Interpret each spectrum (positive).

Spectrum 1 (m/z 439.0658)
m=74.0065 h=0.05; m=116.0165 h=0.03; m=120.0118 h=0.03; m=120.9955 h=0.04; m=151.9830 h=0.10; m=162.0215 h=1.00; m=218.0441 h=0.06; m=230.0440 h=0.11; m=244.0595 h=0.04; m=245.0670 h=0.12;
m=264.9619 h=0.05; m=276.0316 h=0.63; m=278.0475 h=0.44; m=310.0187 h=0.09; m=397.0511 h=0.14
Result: Unknown. Retention time: 2009 s.

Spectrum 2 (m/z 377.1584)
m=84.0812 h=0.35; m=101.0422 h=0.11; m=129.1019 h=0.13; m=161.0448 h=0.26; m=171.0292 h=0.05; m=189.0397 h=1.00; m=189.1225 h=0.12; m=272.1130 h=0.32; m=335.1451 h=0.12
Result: Main product ions: 272.1130 C13H22NOS2+, 189.1225 C8H17N2O3+, 189.0397 C8H13OS2+, 161.0448 C7H13S2+, 129.1019 C6H13N2O+, 84.0812 C5H10N+. C16H29N2O4S2+; most likely C16H28N2O4S2 as [M+H]+. No structure assigned. Retention time: 2012 s.
Possible structures for C16H28N2O4S2 [M+H]+ (probability): 22% CC(=O)NC(CCCCNC(=O)CCCCC1CCSS1)C(=O)O (in silico) | 78% none of these

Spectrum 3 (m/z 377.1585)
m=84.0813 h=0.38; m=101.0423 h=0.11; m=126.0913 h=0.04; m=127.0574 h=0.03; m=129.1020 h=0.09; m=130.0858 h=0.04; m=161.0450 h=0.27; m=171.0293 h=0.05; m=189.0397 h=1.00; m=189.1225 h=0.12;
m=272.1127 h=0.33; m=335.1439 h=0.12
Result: Fragment formulas: 272.1127 C13H22NOS2+, 189.0397 C8H13OS2+, 161.0450 C7H13S2+, 84.0813 C5H10N+. C16H29N2O4S2+; most likely C16H28N2O4S2 as [M+H]+. No structure assigned. Retention time: 2013 s.
Possible structures for C16H28N2O4S2 [M+H]+ (probability): 22% CC(=O)NC(CCCCNC(=O)CCCCC1CCSS1)C(=O)O (in silico) | 78% none of these

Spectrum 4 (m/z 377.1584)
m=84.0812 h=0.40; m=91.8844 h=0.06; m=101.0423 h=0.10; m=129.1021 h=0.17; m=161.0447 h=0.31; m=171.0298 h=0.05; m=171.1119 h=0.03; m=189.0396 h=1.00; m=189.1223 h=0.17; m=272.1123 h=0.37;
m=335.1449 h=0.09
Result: Fragments: 189.1223 C8H17N2O3+, 189.0396 C8H13OS2+, 161.0447 C7H13S2+, 129.1021 C6H13N2O+, 101.0423 C5H9S+, 84.0812 C5H10N+. C16H29N2O4S2+; most likely C16H28N2O4S2 as [M+H]+. No structure assigned. Retention time: 2011 s.
Possible structures for C16H28N2O4S2 [M+H]+ (probability): 22% CC(=O)NC(CCCCNC(=O)CCCCC1CCSS1)C(=O)O (in silico) | 78% none of these

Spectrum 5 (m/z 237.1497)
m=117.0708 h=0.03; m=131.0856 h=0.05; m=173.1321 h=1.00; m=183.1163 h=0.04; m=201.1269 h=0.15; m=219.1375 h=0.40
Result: Assigned ions: 219.1375 C14H19O2+, 201.1269 C14H17O+, 173.1321 C13H17+. C14H21O3+; most likely C14H20O3 as [M+H]+. No structure assigned. Retention time: 2011 s.
Possible structures for C14H20O3 [M+H]+ (probability): 14% C=C1C(=O)OC2CCC3CCC(C)(O)C3CC12 | 5% Oblongolide P, CC1CC2C=CC3COC(=O)C3(C)C2CC1O | 5% Ochracene H, CC1CCC2(C)C(=CCCC2O)C=C1C(=O)O | 4% Phomaone E, CC1CCC2C(C=CC3COC(=O)C32C)C1O | 72% none of these

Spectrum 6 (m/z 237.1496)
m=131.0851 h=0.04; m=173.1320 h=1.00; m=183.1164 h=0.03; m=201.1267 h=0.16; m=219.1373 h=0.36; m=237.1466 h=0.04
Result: Main product ions: 219.1373 C14H19O2+, 201.1267 C14H17O+, 173.1320 C13H17+. C14H21O3+; most likely C14H20O3 as [M+H]+. No structure assigned. Retention time: 2012 s.
Possible structures for C14H20O3 [M+H]+ (probability): 16% Oblongolide P, CC1CC2C=CC3COC(=O)C3(C)C2CC1O | 4% Phomaone E, CC1CCC2C(C=CC3COC(=O)C32C)C1O | 80% none of these

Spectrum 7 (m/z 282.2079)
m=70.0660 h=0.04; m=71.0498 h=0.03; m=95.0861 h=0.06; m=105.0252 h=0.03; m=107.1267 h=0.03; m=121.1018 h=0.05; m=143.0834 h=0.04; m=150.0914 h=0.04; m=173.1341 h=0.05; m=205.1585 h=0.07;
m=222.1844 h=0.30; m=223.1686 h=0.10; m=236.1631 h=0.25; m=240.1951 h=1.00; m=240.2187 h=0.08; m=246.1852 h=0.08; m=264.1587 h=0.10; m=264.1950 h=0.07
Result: Fragments: 240.1951 C14H26NO2+, 236.1631 C14H22NO2+, 222.1844 C14H24NO+. Composition C16H28NO3+; not identified further. Retention time: 2008 s.

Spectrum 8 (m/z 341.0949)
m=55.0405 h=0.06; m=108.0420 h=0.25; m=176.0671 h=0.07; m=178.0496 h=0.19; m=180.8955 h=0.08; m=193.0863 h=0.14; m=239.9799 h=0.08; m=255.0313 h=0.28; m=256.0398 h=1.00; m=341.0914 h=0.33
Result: No annotation. Retention time: 2011 s.

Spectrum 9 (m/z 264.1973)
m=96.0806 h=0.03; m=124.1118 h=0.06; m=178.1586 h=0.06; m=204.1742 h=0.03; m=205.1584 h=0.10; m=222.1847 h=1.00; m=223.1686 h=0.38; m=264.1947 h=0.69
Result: Main product ions: 223.1686 C14H23O2+, 222.1847 C14H24NO+, 205.1584 C14H21O+. Composition C16H26NO2+; not identified further. Retention time: 2011 s.

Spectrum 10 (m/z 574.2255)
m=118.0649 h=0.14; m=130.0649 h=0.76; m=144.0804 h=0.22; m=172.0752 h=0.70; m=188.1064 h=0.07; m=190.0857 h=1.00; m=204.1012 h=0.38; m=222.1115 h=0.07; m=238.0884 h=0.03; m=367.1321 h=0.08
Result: No annotation. Retention time: 2009 s.

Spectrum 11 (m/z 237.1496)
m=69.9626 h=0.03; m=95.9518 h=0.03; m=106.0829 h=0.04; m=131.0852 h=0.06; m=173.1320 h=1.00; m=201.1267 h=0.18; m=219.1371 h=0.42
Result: Main product ions: 219.1371 C14H19O2+, 201.1267 C14H17O+, 173.1320 C13H17+, 131.0852 C10H11+. C14H21O3+; most likely C14H20O3 as [M+H]+. No structure assigned. Retention time: 2009 s.
Possible structures for C14H20O3 [M+H]+ (probability): 15% Oblongolide P, CC1CC2C=CC3COC(=O)C3(C)C2CC1O | 3% Phomaone E, CC1CCC2C(C=CC3COC(=O)C32C)C1O | 82% none of these

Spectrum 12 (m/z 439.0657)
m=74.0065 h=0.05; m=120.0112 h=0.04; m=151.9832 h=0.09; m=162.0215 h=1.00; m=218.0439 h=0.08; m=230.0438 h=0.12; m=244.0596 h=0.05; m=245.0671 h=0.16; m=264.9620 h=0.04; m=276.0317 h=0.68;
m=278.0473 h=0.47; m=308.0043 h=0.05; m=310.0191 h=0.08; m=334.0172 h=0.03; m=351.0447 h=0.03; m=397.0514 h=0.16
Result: No annotation. Retention time: 2012 s.

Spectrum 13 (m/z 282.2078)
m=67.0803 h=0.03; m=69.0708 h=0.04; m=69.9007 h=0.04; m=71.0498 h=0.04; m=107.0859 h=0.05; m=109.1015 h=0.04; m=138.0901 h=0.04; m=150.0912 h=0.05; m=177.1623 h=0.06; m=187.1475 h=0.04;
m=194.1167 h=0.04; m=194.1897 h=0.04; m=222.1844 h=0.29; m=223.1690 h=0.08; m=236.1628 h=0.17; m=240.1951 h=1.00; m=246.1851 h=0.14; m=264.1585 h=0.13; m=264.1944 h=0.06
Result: Peaks explained: 264.1944 C16H26NO2+, 246.1851 C16H24NO+, 240.1951 C14H26NO2+, 236.1628 C14H22NO2+, 223.1690 C14H23O2+, 222.1844 C14H24NO+. Composition C16H28NO3+; not identified further. Retention time: 2012 s.

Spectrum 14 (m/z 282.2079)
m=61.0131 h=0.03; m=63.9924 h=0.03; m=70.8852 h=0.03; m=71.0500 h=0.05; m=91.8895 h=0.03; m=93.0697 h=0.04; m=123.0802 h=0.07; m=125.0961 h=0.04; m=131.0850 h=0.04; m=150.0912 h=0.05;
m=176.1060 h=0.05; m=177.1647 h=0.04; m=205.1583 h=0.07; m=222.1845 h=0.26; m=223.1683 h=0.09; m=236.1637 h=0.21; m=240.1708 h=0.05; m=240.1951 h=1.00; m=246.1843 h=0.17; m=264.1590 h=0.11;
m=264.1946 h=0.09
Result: Peaks explained: 264.1946 C16H26NO2+, 246.1843 C16H24NO+, 240.1951 C14H26NO2+, 236.1637 C14H22NO2+, 223.1683 C14H23O2+, 222.1845 C14H24NO+. Composition C16H28NO3+; not identified further. Retention time: 2014 s.

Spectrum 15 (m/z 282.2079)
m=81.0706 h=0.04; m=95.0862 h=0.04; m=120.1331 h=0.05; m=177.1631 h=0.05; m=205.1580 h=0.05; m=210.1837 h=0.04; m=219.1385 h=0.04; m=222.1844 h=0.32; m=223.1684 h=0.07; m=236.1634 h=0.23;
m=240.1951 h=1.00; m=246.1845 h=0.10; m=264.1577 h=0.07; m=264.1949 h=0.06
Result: Assigned ions: 264.1949 C16H26NO2+, 246.1845 C16H24NO+, 240.1951 C14H26NO2+, 236.1634 C14H22NO2+, 223.1684 C14H23O2+, 222.1844 C14H24NO+. Composition C16H28NO3+; not identified further. Retention time: 2011 s.

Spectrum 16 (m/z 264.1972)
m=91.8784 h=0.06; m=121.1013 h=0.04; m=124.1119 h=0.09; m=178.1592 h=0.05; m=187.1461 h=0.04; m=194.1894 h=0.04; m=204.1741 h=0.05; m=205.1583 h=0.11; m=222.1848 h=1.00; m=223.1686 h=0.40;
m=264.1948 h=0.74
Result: Assigned ions: 223.1686 C14H23O2+, 222.1848 C14H24NO+, 205.1583 C14H21O+, 124.1119 C8H14N+. Composition C16H26NO2+; not identified further. Retention time: 2010 s.

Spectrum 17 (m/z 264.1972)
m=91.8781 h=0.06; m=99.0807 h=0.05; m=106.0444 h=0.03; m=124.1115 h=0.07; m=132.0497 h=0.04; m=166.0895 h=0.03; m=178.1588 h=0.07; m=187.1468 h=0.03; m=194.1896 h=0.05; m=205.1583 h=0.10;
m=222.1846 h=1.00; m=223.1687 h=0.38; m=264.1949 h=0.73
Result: Main product ions: 223.1687 C14H23O2+, 222.1846 C14H24NO+, 205.1583 C14H21O+, 178.1588 C12H20N+, 124.1115 C8H14N+, 99.0807 C6H11O+. Composition C16H26NO2+; not identified further. Retention time: 2013 s.

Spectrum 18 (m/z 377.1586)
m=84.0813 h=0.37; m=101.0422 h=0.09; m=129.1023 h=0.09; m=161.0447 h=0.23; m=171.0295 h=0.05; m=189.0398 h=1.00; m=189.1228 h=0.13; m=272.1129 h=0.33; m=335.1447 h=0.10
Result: Assigned ions: 272.1129 C13H22NOS2+, 189.0398 C8H13OS2+, 161.0447 C7H13S2+, 84.0813 C5H10N+. C16H29N2O4S2+; most likely C16H28N2O4S2 as [M+H]+. No structure assigned. Retention time: 2015 s.
Possible structures for C16H28N2O4S2 [M+H]+ (probability): 22% CC(=O)NC(CCCCNC(=O)CCCCC1CCSS1)C(=O)O (in silico) | 78% none of these

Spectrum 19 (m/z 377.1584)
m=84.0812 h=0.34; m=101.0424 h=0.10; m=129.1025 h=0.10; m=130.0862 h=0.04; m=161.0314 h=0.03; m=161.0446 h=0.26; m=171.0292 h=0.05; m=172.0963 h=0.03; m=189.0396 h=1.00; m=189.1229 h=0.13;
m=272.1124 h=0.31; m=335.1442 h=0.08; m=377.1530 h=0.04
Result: Peaks explained: 189.0396 C8H13OS2+, 84.0812 C5H10N+. C16H29N2O4S2+; most likely C16H28N2O4S2 as [M+H]+. No structure assigned. Retention time: 2009 s.
Possible structures for C16H28N2O4S2 [M+H]+ (probability): 22% CC(=O)NC(CCCCNC(=O)CCCCC1CCSS1)C(=O)O (in silico) | 78% none of these

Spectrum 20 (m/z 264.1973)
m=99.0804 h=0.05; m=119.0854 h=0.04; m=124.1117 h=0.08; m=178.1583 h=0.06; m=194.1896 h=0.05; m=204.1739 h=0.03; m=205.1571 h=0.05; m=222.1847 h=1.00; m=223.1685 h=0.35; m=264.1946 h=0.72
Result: Peaks explained: 223.1685 C14H23O2+, 222.1847 C14H24NO+, 194.1896 C13H24N+, 178.1583 C12H20N+, 124.1117 C8H14N+, 99.0804 C6H11O+. Composition C16H26NO2+; not identified further. Retention time: 2009 s.

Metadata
Source: Streptomyces coelicolor
Acquired on: Diones UltiMate 3000
Preparation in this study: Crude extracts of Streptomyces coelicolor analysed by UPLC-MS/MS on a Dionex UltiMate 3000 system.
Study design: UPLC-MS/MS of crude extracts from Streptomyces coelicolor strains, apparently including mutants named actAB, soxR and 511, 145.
Project: Streptomyces data August 2019
